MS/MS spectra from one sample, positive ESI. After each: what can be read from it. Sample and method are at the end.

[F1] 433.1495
105.032 176
135.042 94
153.018 234 "C7H5O4+"
161.060 110 "C10H9O2+"
165.020 178
171.137 68
191.034 102 "C10H7O4+"
195.029 999 "C9H7O5+"
196.032 91
203.033 95 "C11H7O4+"
219.029 330 "C11H7O5+"
245.043 562
263.054 428 "C13H11O6+"
281.066 80 "C13H13O7+"
287.093 453
288.093 101
353.100 100
379.118 101 "C22H19O6+ (loss of 3 H2O)"
Annotation?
Ion C22H25O9+, likely [M+H]+ of C22H24O9; structure open. Retention time: 273 s.
Possible structures for C22H24O9 [M+H]+ (probability): 6% Isosakuranetin 7-O-rhamnoside, COc1ccc(C2CC(=O)c3c(O)cc(OC4OC(C)C(O)C(O)C4O)cc3O2)cc1; 4% COc1ccc(C2CC(=O)c3c(O)cc(O)c(C4OC(C)C(O)C(O)C4O)c3O2)cc1 (in silico); 90% something else

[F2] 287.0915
118.043 28
133.064 150 "C9H9O+"
134.067 21
153.019 999 "C7H5O4+"
154.022 68
161.060 338 "C10H9O2+"
287.094 81 "C16H15O5+ precursor"
Identity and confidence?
Level 2: isosakuranetin | C16H14O5 | [M+H]+ | COc1ccc(C2CC(=O)c3c(O)cc(O)cc3O2)cc1 Co-elutes with F1, which gives this ion as a fragment: possibly formed in the source. Retention time: 273 s.

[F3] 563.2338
85.029 100 "C4H5O2+"
103.039 129 "C4H7O3+"
109.029 229 "C6H5O2+"
127.039 999 "C6H7O3+"
128.042 81
135.117 154 "C10H15+"
145.049 256 "C6H9O4+"
147.030 83 "C5H7O5+"
169.049 62 "C8H9O4+"
187.060 109 "C8H11O5+"
213.039 222 "C9H9O6+"
231.050 287 "C9H11O7+"
273.060 135 "C11H13O8+"
291.071 166 "C11H15O9+"
339.072 67
357.081 76 "C15H17O10+"
375.092 186 "C15H19O11+"
393.103 57 "C15H21O12+"
Which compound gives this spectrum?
Ion C25H39O14+, likely [M+H]+ of C25H38O14; structure open. Retention time: 275 s.

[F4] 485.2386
107.087 39
121.101 42 "C9H13+"
123.117 51 "C9H15+"
127.039 105 "C6H7O3+"
135.117 54 "C10H15+"
145.100 58 "C11H13+"
149.131 37
159.029 43 "C6H7O5+"
161.133 53 "C12H17+"
177.163 34
201.164 75 "C15H21+"
219.174 91 "C15H23O+"
235.170 45 "C15H23O2+"
237.185 999 "C15H25O2+"
238.189 151
239.191 38
345.149 51
413.178 242
Best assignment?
Ion C24H37O10+, likely [M+H]+ of C24H36O10; structure open. Retention time: 275 s.

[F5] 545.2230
93.070 260 "C7H9+"
97.029 128 "C5H5O2+"
103.040 133 "C4H7O3+"
107.085 558 "C8H11+"
109.029 372 "C6H5O2+"
127.039 980 "C6H7O3+"
133.101 118 "C10H13+"
135.117 999 "C10H15+"
136.121 120
145.048 221
163.112 153 "C11H15O+"
213.039 119 "C9H9O6+"
215.143 156 "C15H19O+"
231.050 277 "C9H11O7+"
237.185 269 "C15H25O2+"
243.138 605 "C16H19O2+"
261.149 483 "C16H21O3+"
347.150 136 "C19H23O6+"
Annotation?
Ion C25H37O13+, likely [M+H]+ of C25H36O13; structure open. Retention time: 276 s.

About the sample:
Source given for the study: food metagenome
Instrument: maXis
Material: orange juice
Method: dilution 1x
Data set: GFOP - subsets - Qemistree
